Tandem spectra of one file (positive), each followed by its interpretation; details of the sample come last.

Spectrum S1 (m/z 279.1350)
279.1339 <22> (C14H19N2O4+ precursor)
262.1071 <9> (C14H16NO4+)
187.0716 <3>
159.0914 <4> (C10H11N2+)
149.0232 <4>
136.0758 <98> (C8H10NO+)
130.0652 <3>
119.0493 <6> (C8H7O+)
116.0709 <100> (C5H10NO2+)
114.0554 <5> (C5H8NO2+)
91.0547 <5> (C7H7+)
84.0449 <3>
C14H19N2O4+; most likely C14H18N2O4 as [M+H]+. No structure assigned. Likely class: Carboxylic acids and derivatives. Confidence 0.97. RT 22 s.
Chance of each structure for C14H18N2O4 [M+H]+: tyrosyl-proline, NC(Cc1ccc(O)cc1)C(=O)N1CCCC1C(=O)O: 0.30; none of these: 0.70

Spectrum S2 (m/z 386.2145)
386.2137 <100> (C15H28N7O5+ precursor)
369.1892 <7> (C15H25N6O5+)
329.1932 <6> (C13H25N6O4+)
312.1664 <4> (C13H22N5O4+)
294.1551 <6>
272.1349 <4>
237.1346 <4> (C11H17N4O2+)
215.1141 <7> (C8H15N4O3+)
173.0919 <6> (C7H13N2O3+)
155.0814 <10> (C7H11N2O2+)
152.0822 <5> (C7H10N3O+)
129.1026 <4> (C6H13N2O+)
127.0867 <22> (C6H11N2O+)
112.0873 <4> (C5H10N3+)
C15H28N7O5+; most likely C15H27N7O5 as [M+H]+. No structure assigned. Likely class: Polypeptides. Confidence 0.95. RT 38 s.

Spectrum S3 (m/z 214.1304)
214.1297 <95> (C8H16N5O2+ precursor)
197.1033 <29> (C8H13N4O2+)
186.1351 <4> (C7H16N5O+)
165.1002 <18>
155.0815 <100> (C7H11N2O2+)
154.0974 <7> (C7H12N3O+)
138.0659 <4>
127.0867 <23> (C6H11N2O+)
113.0713 <4> (C5H9N2O+)
112.0873 <4> (C5H10N3+)
110.0716 <3>
98.0605 <5> (C5H8NO+)
Ion formula C8H16N5O2+; adduct and structure open. Likely class: Carboxylic acids and derivatives. Confidence 1.00. RT 38 s.

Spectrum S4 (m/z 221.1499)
221.1495 <15> (C9H21N2O4+ precursor)
204.1229 <26> (C9H18NO4+)
204.0881 <10>
203.1388 <10> (C9H19N2O3+)
203.1026 <21>
186.1124 <17> (C9H16NO3+)
146.0812 <8> (C6H12NO3+)
130.0864 <13> (C6H12NO2+)
129.1023 <22> (C6H13N2O+)
129.0659 <10>
103.0394 <13> (C4H7O3+)
101.0714 <18> (C4H9N2O+)
101.0172 <12>
84.0813 <100> (C5H10N+)
C9H21N2O4+; most likely C9H20N2O4 as [M+H]+. No structure assigned. Likely class: Carboxylic acids and derivatives. Confidence 0.94. RT 39 s.
Chance of each structure for C9H20N2O4 [M+H]+: 2,3-dihydroxypropyl (2S)-2,6-diaminohexanoate, NCCCCC(N)C(=O)OCC(O)CO: 0.16; none of these: 0.84

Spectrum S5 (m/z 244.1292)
244.1289 <24> (C10H18N3O4+ precursor)
227.1024 <7> (C10H15N2O4+)
187.1076 <34> (C8H15N2O3+)
173.0920 <32> (C7H13N2O3+)
169.0970 <8> (C8H13N2O2+)
155.0814 <54> (C7H11N2O2+)
147.0763 <5> (C5H11N2O3+)
141.1022 <9> (C7H13N2O+)
128.0706 <3>
127.0867 <100> (C6H11N2O+)
86.0969 <4>
84.0813 <4>
Ion formula C10H18N3O4+; adduct and structure open. Likely class: Polypeptides. Confidence 1.00. RT 40 s.

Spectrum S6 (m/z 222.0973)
222.0970 <5> (C8H16NO6+ precursor)
204.0865 <13> (C8H14NO5+)
158.0811 <4> (C7H12NO3+)
130.0499 <100> (C5H8NO3+)
102.0553 <7> (C4H8NO2+)
84.0449 <58> (C4H6NO+)
C8H16NO6+; most likely C8H15NO6 as [M+H]+. No structure assigned. Likely class: Carboxylic acids and derivatives. Confidence 1.00. RT 40 s.
Chance of each structure for C8H15NO6 [M+H]+: 2-amino-5-(1,3-dihydroxypropan-2-yloxy)-5-oxopentanoic acid, NC(CCC(=O)OC(CO)CO)C(=O)O: 0.28; CC(NC(CCC(=O)O)C(=O)O)C(O)O (in silico): 0.03; 2-amino-5-(2,3-dihydroxypropoxy)-5-oxopentanoic acid, NC(CCC(=O)OCC(O)CO)C(=O)O (in silico): 0.03; none of these: 0.66

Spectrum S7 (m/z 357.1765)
357.1770 <11> (C15H25N4O6+ precursor)
268.1291 <4> (C12H18N3O4+)
260.1602 <4>
211.1441 <8> (C11H19N2O2+)
203.1026 <24> (C8H15N2O4+)
187.1078 <11> (C8H15N2O3+)
183.1493 <22> (C10H19N2O+)
155.0815 <61> (C7H11N2O2+)
147.0764 <16> (C5H11N2O3+)
130.0500 <6> (C5H8NO3+)
129.1024 <5> (C6H13N2O+)
127.0868 <100> (C6H11N2O+)
86.0970 <5> (C5H12N+)
86.0606 <13> (C4H8NO+)
C15H25N4O6+; most likely C15H24N4O6 as [M+H]+. No structure assigned. Confidence 0.96. RT 42 s.

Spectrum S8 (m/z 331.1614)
331.1617 <6> (C13H23N4O6+ precursor)
244.1291 <4> (C10H18N3O4+)
242.1135 <6> (C10H16N3O4+)
203.1026 <100> (C8H15N2O4+)
187.1078 <67> (C8H15N2O3+)
159.0764 <6> (C6H11N2O3+)
155.0815 <13> (C7H11N2O2+)
132.0656 <5> (C5H10NO3+)
129.1024 <4>
129.0658 <4>
127.0868 <18> (C6H11N2O+)
101.0714 <8> (C4H9N2O+)
86.0970 <4> (C5H12N+)
86.0606 <50> (C4H8NO+)
C13H23N4O6+; most likely C13H22N4O6 as [M+H]+. No structure assigned. Confidence 0.93. RT 43 s.

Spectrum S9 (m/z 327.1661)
327.1658 <9> (C14H23N4O5+ precursor)
252.1344 <3>
173.0922 <16> (C7H13N2O3+)
155.0816 <67> (C7H11N2O2+)
127.0868 <100> (C6H11N2O+)
C14H23N4O5+; most likely C14H22N4O5 as [M+H]+. No structure assigned. Confidence 0.95. RT 43 s.
Chance of each structure for C14H22N4O5 [M+H]+: NCC(=O)N1CCCC1C(=O)N1CCCC1C(=O)NCC(=O)O (in silico): 0.15; none of these: 0.85

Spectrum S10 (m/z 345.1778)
345.1779 <6> (C14H25N4O6+ precursor)
256.1299 <4> (C11H18N3O4+)
244.1295 <10> (C10H18N3O4+)
217.1183 <3>
201.1235 <4>
189.0871 <22> (C7H13N2O4+)
187.1078 <100> (C8H15N2O3+)
159.0765 <5> (C6H11N2O3+)
155.0815 <10> (C7H11N2O2+)
131.0817 <5> (C5H11N2O2+)
129.1019 <5> (C6H13N2O+)
127.0868 <11> (C6H11N2O+)
86.0970 <6> (C5H12N+)
86.0607 <10> (C4H8NO+)
C14H25N4O6+; most likely C14H24N4O6 as [M+H]+. No structure assigned. Confidence 0.94. RT 49 s.
Chance of each structure for C14H24N4O6 [M+H]+: CC(NC(=O)C1CCCN1C(=O)CNC(=O)C(N)C(C)O)C(=O)O (in silico): 0.12; none of these: 0.88

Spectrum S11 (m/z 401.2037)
401.2033 <17> (C17H29N4O7+ precursor)
383.1926 <12> (C17H27N4O6+)
344.1813 <4>
252.1332 <5>
247.1291 <20> (C10H19N2O5+)
229.1189 <4> (C10H17N2O4+)
155.0815 <64> (C7H11N2O2+)
127.0868 <100> (C6H11N2O+)
86.0607 <5> (C4H8NO+)
C17H29N4O7+; most likely C17H28N4O7 as [M+H]+. No structure assigned. Likely class: Polypeptides. Confidence 0.99. RT 49 s.
Chance of each structure for C17H28N4O7 [M+H]+: NCC(=O)N1CCCC1C(=O)N1CCCC1C(=O)NCC(=O)OCC(O)CO (in silico): 0.12; none of these: 0.88

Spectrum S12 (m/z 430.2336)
430.2337 <10> (C23H32N3O5+ precursor)
412.2209 <6>
369.1778 <7>
260.1241 <60> (C10H18N3O5+)
242.1136 <26> (C10H16N3O4+)
228.1345 <6> (C10H18N3O3+)
203.1027 <100> (C8H15N2O4+)
187.1073 <4> (C8H15N2O3+)
185.0923 <7> (C8H13N2O3+)
171.1129 <9> (C8H15N2O2+)
155.0816 <50> (C7H11N2O2+)
143.1180 <23> (C7H15N2O+)
127.0868 <52> (C6H11N2O+)
86.0971 <16> (C5H12N+)
Tentative composition C23H32N3O5+. Confidence 0.87. RT 51 s.

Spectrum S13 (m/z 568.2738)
568.2729 <64> (C24H38N7O9+ precursor)
511.2490 <9>
493.2397 <7>
414.1980 <26>
286.1401 <7> (C12H20N3O5+)
268.1289 <11> (C12H18N3O4+)
250.1184 <13> (C12H16N3O3+)
244.1294 <38> (C10H18N3O4+)
171.0761 <10> (C7H11N2O3+)
169.0974 <14> (C8H13N2O2+)
155.0815 <48> (C7H11N2O2+)
141.1025 <7> (C7H13N2O+)
127.0868 <100> (C6H11N2O+)
86.0606 <14> (C4H8NO+)
C24H38N7O9+; most likely C24H37N7O9 as [M+H]+. No structure assigned. Likely class: Polypeptides. Confidence 0.95. RT 52 s.

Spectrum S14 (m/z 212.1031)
212.1029 <12> (C9H14N3O3+ precursor)
195.0764 <100> (C9H11N2O3+)
166.0975 <3>
153.0658 <11> (C7H9N2O2+)
125.0711 <29> (C6H9N2O+)
C9H14N3O3+; most likely C9H13N3O3 as [M+H]+. No structure assigned. Likely class: Carboxylic acids and derivatives. Confidence 0.94. RT 53 s.
Chance of each structure for C9H13N3O3 [M+H]+: NC(=O)CC1NC(=O)C2CCCN2C1=O (in silico): 0.21; none of these: 0.79

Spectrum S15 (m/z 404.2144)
404.2126 <8> (C16H30N5O7+ precursor)
305.1349 <5> (C12H21N2O7+)
260.1606 <15> (C11H22N3O4+)
258.1448 <9> (C11H20N3O4+)
213.1227 <4>
147.0765 <100> (C5H11N2O3+)
145.0609 <6> (C5H9N2O3+)
130.0500 <49> (C5H8NO3+)
117.0662 <4>
101.0715 <5> (C4H9N2O+)
86.0970 <83> (C5H12N+)
84.0450 <11> (C4H6NO+)
C16H30N5O7+; most likely C16H29N5O7 as [M+H]+. No structure assigned. Confidence 1.00. RT 53 s.
Chance of each structure for C16H29N5O7 [M+H]+: CC(C)CC(NC(=O)CNC(=O)C(N)CO)C(=O)NC(CCC(N)=O)C(=O)O (in silico): 0.16; none of these: 0.84

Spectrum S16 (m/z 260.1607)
172.9537 <4>
171.1128 <19> (C8H15N2O2+)
143.1180 <100> (C7H15N2O+)
86.0970 <33> (C5H12N+)
75.0559 <9> (C2H7N2O+)
C11H22N3O4+; most likely C11H21N3O4 as [M+H]+. No structure assigned. Confidence 0.99. RT 54 s.
Chance of each structure for C11H21N3O4 [M+H]+: Gly-Ile-Ala, CCC(C)C(NC(=O)CN)C(=O)NC(C)C(=O)O: 0.22; Gly-Leu-Ala, CC(C)CC(NC(=O)CN)C(=O)NC(C)C(=O)O: 0.06; Gly-Ala-Ile, CCC(C)C(NC(=O)C(C)NC(=O)CN)C(=O)O: 0.05; none of these: 0.67

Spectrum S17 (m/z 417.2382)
417.2353 <8> (C23H33N2O5+ precursor)
399.2245 <16>
318.1660 <15>
300.1551 <16>
261.1445 <100> (C11H21N2O5+)
243.1339 <22> (C11H19N2O4+)
217.1185 <6> (C9H17N2O4+)
203.1026 <13> (C8H15N2O4+)
187.1076 <4> (C8H15N2O3+)
174.0762 <6> (C7H12NO4+)
169.0971 <5> (C8H13N2O2+)
155.0816 <17> (C7H11N2O2+)
141.1023 <5> (C7H13N2O+)
127.0868 <23> (C6H11N2O+)
Level 4: C23H32N2O5 | [M+H]+. RT 55 s.

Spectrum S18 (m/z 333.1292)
333.1307 <6> (C13H21N2O8+ precursor)
315.1552 <6>
315.1194 <35> (C13H19N2O7+)
297.1084 <11> (C13H17N2O6+)
268.8910 <7>
259.0930 <9> (C10H15N2O6+)
241.0820 <43> (C10H13N2O5+)
223.0715 <32> (C10H11N2O4+)
213.0872 <14> (C9H13N2O4+)
204.0868 <16> (C8H14NO5+)
195.0766 <16> (C9H11N2O3+)
167.0814 <9> (C8H11N2O2+)
130.0501 <48> (C5H8NO3+)
84.0450 <100> (C4H6NO+)
Ion formula C13H21N2O8+; adduct and structure open. Likely class: Carboxylic acids and derivatives. Confidence 1.00. RT 55 s.

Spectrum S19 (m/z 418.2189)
303.1551 <100> (C13H23N2O6+)
275.1602 <49> (C12H23N2O5+)
262.1483 <23>
261.1449 <14> (C11H21N2O5+)
257.1497 <56> (C12H21N2O4+)
209.0920 <15> (C10H13N2O3+)
204.0868 <42> (C8H14NO5+)
183.1131 <34> (C9H15N2O2+)
176.0919 <15> (C7H14NO4+)
159.0653 <40> (C7H11O4+)
158.0814 <30> (C7H12NO3+)
138.0914 <18> (C8H12NO+)
116.0709 <73> (C5H10NO2+)
84.0451 <16> (C4H6NO+)
C18H32N3O8+; most likely C18H31N3O8 as [M+H]+. No structure assigned. Likely class: Carboxylic acids and derivatives. Confidence 0.99. RT 57 s.
Chance of each structure for C18H31N3O8 [M+H]+: CC(C)C(NC(=O)C(N)CCC(=O)OCC(O)CO)C(=O)N1CCCC1C(=O)O (in silico): 0.18; none of these: 0.82

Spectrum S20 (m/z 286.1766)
187.1079 <7> (C8H15N2O3+)
183.1493 <5> (C10H19N2O+)
171.1129 <12> (C8H15N2O2+)
143.1180 <42> (C7H15N2O+)
116.0710 <100> (C5H10NO2+)
C13H24N3O4+; most likely C13H23N3O4 as [M+H]+. No structure assigned. Likely class: Carboxylic acids and derivatives. Confidence 1.00. RT 57 s.
Chance of each structure for C13H23N3O4 [M+H]+: Gly-Leu-Pro, CC(C)CC(NC(=O)CN)C(=O)N1CCCC1C(=O)O: 0.14; Ala-Val-Pro, CC(N)C(=O)NC(C(=O)N1CCCC1C(=O)O)C(C)C: 0.09; Gly-Ile-Pro, CCC(C)C(NC(=O)CN)C(=O)N1CCCC1C(=O)O: 0.06; CC(C)CC(N)C(=O)NCC(=O)N1CCCC1C(=O)O: 0.06; Val-Ala-Pro, CC(NC(=O)C(N)C(C)C)C(=O)N1CCCC1C(=O)O: 0.03; none of these: 0.62

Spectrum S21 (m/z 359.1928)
189.0870 <100> (C7H13N2O4+)
143.1179 <15> (C7H15N2O+)
86.0970 <8> (C5H12N+)
86.0606 <35> (C4H8NO+)
C15H27N4O6+; most likely C15H26N4O6 as [M+H]+. No structure assigned. Likely class: Carboxylic acids and derivatives. Confidence 1.00. RT 57 s.
Chance of each structure for C15H26N4O6 [M+H]+: CC(C)CC(NC(=O)CN)C(=O)N1CC(O)CC1C(=O)NCC(=O)O (in silico): 0.10; CCC(C)C(NC(=O)CN)C(=O)N1CC(O)CC1C(=O)NCC(=O)O (in silico): 0.04; none of these: 0.86

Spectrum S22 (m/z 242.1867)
242.1863 <78> (C12H24N3O2+ precursor)
225.1599 <100> (C12H21N2O2+)
197.1650 <19> (C11H21N2O+)
172.9531 <4>
152.1433 <4>
141.1023 <19> (C7H13N2O+)
129.1022 <5> (C6H13N2O+)
113.1079 <4>
112.0761 <6> (C6H10NO+)
86.0971 <9> (C5H12N+)
85.0400 <4> (C3H5N2O+)
84.0814 <11> (C5H10N+)
C12H24N3O2+; most likely C12H23N3O2 as [M+H]+. No structure assigned. Confidence 0.74. RT 58 s.
Chance of each structure for C12H23N3O2 [M+H]+: 3-(4-aminobutyl)-6-(2-methylpropyl)piperazine-2,5-dione, CC(C)CC1NC(=O)C(CCCCN)NC1=O: 0.40; 3-(4-aminobutyl)-6-[(2S)-butan-2-yl]piperazine-2,5-dione, CCC(C)C1NC(=O)C(CCCCN)NC1=O (in silico): 0.10; none of these: 0.50

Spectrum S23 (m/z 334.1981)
316.1868 <19> (C14H26N3O5+)
298.1756 <6>
171.1129 <20> (C8H15N2O2+)
164.0920 <22> (C6H14NO4+)
146.0813 <35> (C6H12NO3+)
143.1180 <100> (C7H15N2O+)
103.0394 <12> (C4H7O3+)
86.0970 <29> (C5H12N+)
75.0559 <8> (C2H7N2O+)
C14H28N3O6+; most likely C14H27N3O6 as [M+H]+. No structure assigned. Likely class: Carboxylic acids and derivatives. Confidence 0.98. RT 58 s.

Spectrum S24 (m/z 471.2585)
471.2562 <28> (C20H35N6O7+ precursor)
453.2448 <12>
396.2239 <10> (C18H30N5O5+)
301.1507 <100> (C12H21N4O5+)
244.1294 <70> (C10H18N3O4+)
226.1186 <50> (C10H16N3O3+)
198.1242 <11> (C9H16N3O2+)
171.1130 <11> (C8H15N2O2+)
169.0974 <29> (C8H13N2O2+)
155.0815 <92> (C7H11N2O2+)
147.0768 <9> (C5H11N2O3+)
143.1180 <20> (C7H15N2O+)
141.1023 <16> (C7H13N2O+)
127.0869 <80> (C6H11N2O+)
C20H35N6O7+; most likely C20H34N6O7 as [M+H]+. No structure assigned. Likely class: Polypeptides. Confidence 0.93. RT 58 s.
Chance of each structure for C20H34N6O7 [M+H]+: CC(N)C(=O)NC(C(=O)NCC(=O)N1CCCC1C(=O)NC(C)C(=O)NCC(=O)O)C(C)C (in silico): 0.11; none of these: 0.89

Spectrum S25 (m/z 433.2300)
263.1237 <100> (C10H19N2O6+)
245.1131 <28> (C10H17N2O5+)
171.0764 <9> (C7H11N2O3+)
160.0603 <5> (C6H10NO4+)
143.1179 <11> (C7H15N2O+)
143.0816 <4>
86.0970 <6> (C5H12N+)
86.0606 <49> (C4H8NO+)
C18H33N4O8+; most likely C18H32N4O8 as [M+H]+. No structure assigned. Likely class: Carboxylic acids and derivatives. Confidence 0.99. RT 60 s.

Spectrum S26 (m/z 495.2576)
495.2566 <53> (C22H35N6O7+ precursor)
438.2329 <8>
341.1828 <24> (C15H25N4O5+)
309.1551 <23>
307.8596 <5>
307.8309 <6>
252.1343 <11> (C12H18N3O3+)
244.1286 <8>
234.1230 <9>
212.1031 <8> (C9H14N3O3+)
187.1078 <42> (C8H15N2O3+)
155.0815 <65> (C7H11N2O2+)
127.0869 <100> (C6H11N2O+)
76.9624 <5>
C22H35N6O7+; most likely C22H34N6O7 as [M+H]+. No structure assigned. Likely class: Polypeptides. Confidence 0.99. RT 61 s.
Chance of each structure for C22H34N6O7 [M+H]+: CC(NC(=O)C1CCCN1C(=O)CNC(=O)C1CCCN1C(=O)C1CCCN1C(=O)CN)C(=O)O (in silico): 0.20; none of these: 0.80

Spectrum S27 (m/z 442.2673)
230.1136 <100> (C9H16N3O4+)
213.0871 <13> (C9H13N2O4+)
185.1650 <7> (C10H21N2O+)
133.0609 <8> (C4H9N2O3+)
86.0970 <12> (C5H12N+)
C20H36N5O6+; most likely C20H35N5O6 as [M+H]+. No structure assigned. Confidence 0.98. RT 62 s.
Chance of each structure for C20H35N5O6 [M+H]+: CCC(C)C(N)C(=O)NC(C(=O)N1CCCC1C(=O)NC(CC(N)=O)C(=O)O)C(C)C (in silico): 0.10; CC(C)CC(N)C(=O)NC(C(=O)N1CCCC1C(=O)NC(CC(N)=O)C(=O)O)C(C)C (in silico): 0.07; none of these: 0.83

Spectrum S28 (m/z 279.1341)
279.1339 <20> (C14H19N2O4+ precursor)
262.1072 <4> (C14H16NO4+)
147.0441 <4> (C9H7O2+)
136.0758 <100> (C8H10NO+ tyrosine immonium)
119.0494 <7> (C8H7O+)
116.0709 <100> (C5H10NO2+ (piece *N1CCCC1C(=O)O))
114.0553 <4> (C5H8NO2+ (piece *N1CCCC1C(=O)O))
91.0548 <6> (C7H7+ benzyl/tropylium)
tyrosyl-proline, C14H18N2O4, [M+H]+, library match (level 2). SMILES NC(Cc1ccc(O)cc1)C(=O)N1CCCC1C(=O)O. (Organic acids and derivatives / Carboxylic acids and derivatives). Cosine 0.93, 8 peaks. RT 62 s.

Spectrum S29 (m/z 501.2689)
501.2672 <98> (C21H37N6O8+ precursor)
430.2286 <30>
355.1982 <40> (C16H27N4O5+)
327.2028 <59>
284.1601 <45> (C11H20N6O3+•)
260.1603 <23> (C11H22N3O4+)
242.1133 <52> (C10H16N3O4+)
185.0923 <46> (C8H13N2O3+)
171.0765 <100> (C7H11N2O3+)
157.0973 <31> (C7H13N2O2+)
147.0765 <80> (C5H11N2O3+)
130.0502 <26> (C5H8NO3+)
86.0970 <31> (C5H12N+)
86.0607 <60> (C4H8NO+)
C21H37N6O8+; most likely C21H36N6O8 as [M+H]+. No structure assigned. Confidence 0.96. RT 63 s.

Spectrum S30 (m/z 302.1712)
171.1128 <7> (C8H15N2O2+)
143.1180 <40> (C7H15N2O+)
132.0656 <100> (C5H10NO3+)
86.0970 <19> (C5H12N+)
86.0606 <14> (C4H8NO+)
C13H24N3O5+; most likely C13H23N3O5 as [M+H]+. No structure assigned. Likely class: Carboxylic acids and derivatives. Confidence 1.00. RT 65 s.
Chance of each structure for C13H23N3O5 [M+H]+: CC(C)CC(NC(=O)CN)C(=O)N1CC(O)CC1C(=O)O: 0.27; CCC(C)C(NC(=O)CN)C(=O)N1CC(O)CC1C(=O)O (in silico): 0.06; none of these: 0.67

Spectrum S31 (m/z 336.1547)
336.1554 <16> (C16H22N3O5+ precursor)
261.1231 <10> (C14H17N2O3+)
244.1369 <4>
233.1289 <7> (C13H17N2O2+)
198.1323 <5>
189.0871 <100> (C7H13N2O4+)
155.0815 <8> (C7H11N2O2+)
127.0869 <15> (C6H11N2O+)
120.0811 <29> (C8H10N+)
86.0972 <4>
86.0607 <37> (C4H8NO+)
C16H22N3O5+; most likely C16H21N3O5 as [M+H]+. No structure assigned. Likely class: Carboxylic acids and derivatives. Confidence 0.97. RT 66 s.
Chance of each structure for C16H21N3O5 [M+H]+: NC(Cc1ccccc1)C(=O)N1CC(O)CC1C(=O)NCC(=O)O (in silico): 0.22; none of these: 0.78

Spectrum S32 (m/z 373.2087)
373.2079 <10> (C16H29N4O6+ precursor)
307.8503 <4>
307.8195 <4>
260.1241 <30> (C10H18N3O5+)
242.1141 <10> (C10H16N3O4+)
203.1028 <100> (C8H15N2O4+)
185.0923 <5> (C8H13N2O3+)
171.0764 <4> (C7H11N2O3+)
155.0816 <22> (C7H11N2O2+)
132.0657 <26> (C5H10NO3+)
127.0870 <25> (C6H11N2O+)
86.0971 <42> (C5H12N+)
86.0608 <16> (C4H8NO+)
76.9637 <4>
C16H29N4O6+; most likely C16H28N4O6 as [M+H]+. No structure assigned. Likely class: Polypeptides. Confidence 0.99. RT 66 s.
Chance of each structure for C16H28N4O6 [M+H]+: CCC(C)C(N)C(=O)NCC(=O)N1CCCC1C(=O)NC(CO)C(=O)O (in silico): 0.08; CC(C)CC(N)C(=O)NCC(=O)N1CCCC1C(=O)NC(CO)C(=O)O (in silico): 0.08; none of these: 0.84

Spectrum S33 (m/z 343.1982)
343.1976 <11> (C15H27N4O5+ precursor)
286.1758 <4>
268.1657 <17> (C13H22N3O3+)
254.1497 <4>
240.1712 <13> (C12H22N3O2+)
189.1235 <5> (C8H17N2O3+)
183.1493 <8> (C10H19N2O+)
173.0924 <7> (C7H13N2O3+)
155.0815 <100> (C7H11N2O2+)
129.1025 <5> (C6H13N2O+)
127.0868 <93> (C6H11N2O+)
116.0707 <4>
86.0970 <27> (C5H12N+)
86.0607 <5> (C4H8NO+)
C15H27N4O5+; most likely C15H26N4O5 as [M+H]+. No structure assigned. Likely class: Polypeptides. Confidence 0.99. RT 67 s.
Chance of each structure for C15H26N4O5 [M+H]+: CC(C)CC(NC(=O)C1CCCN1C(=O)CN)C(=O)NCC(=O)O (in silico): 0.11; none of these: 0.89

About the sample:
Sample origin: Pseudomonas sp.
Acquired on: Q-Exactive
Run details: strain: SBMP6
Study: Non-targted MS/MS Natural Product Screening of Pseudomonas strains
